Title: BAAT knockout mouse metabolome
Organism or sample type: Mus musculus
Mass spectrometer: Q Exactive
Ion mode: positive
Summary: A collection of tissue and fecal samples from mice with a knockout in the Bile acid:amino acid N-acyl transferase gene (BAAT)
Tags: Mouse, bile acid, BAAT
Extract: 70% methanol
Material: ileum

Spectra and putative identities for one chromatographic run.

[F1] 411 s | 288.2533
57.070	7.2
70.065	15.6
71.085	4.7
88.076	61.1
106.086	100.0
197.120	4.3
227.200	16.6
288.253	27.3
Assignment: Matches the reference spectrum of Lauryl diethanolamide. Formula C16H33NO3, ion [M+H]+, structure CCCCCCCCCCCC(=O)N(CCO)CCO. Chain isomers are possible.
Fragment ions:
- 57.070: C4H9+
- 70.065: C4H8N+
- 71.085: C5H11+
- 88.076: C4H10NO+
- 106.086: C4H12NO2+
- 227.200: C14H27O2+
- 288.253: precursor

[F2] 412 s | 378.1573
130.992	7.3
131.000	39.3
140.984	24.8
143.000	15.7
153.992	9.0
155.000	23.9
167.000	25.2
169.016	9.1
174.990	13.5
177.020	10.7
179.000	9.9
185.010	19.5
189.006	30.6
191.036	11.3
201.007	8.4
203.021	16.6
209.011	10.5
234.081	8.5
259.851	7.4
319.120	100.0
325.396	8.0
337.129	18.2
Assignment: Not annotated.

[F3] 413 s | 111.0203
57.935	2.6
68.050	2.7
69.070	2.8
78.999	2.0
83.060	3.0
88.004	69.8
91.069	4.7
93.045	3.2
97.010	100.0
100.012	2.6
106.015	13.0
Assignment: Not annotated.
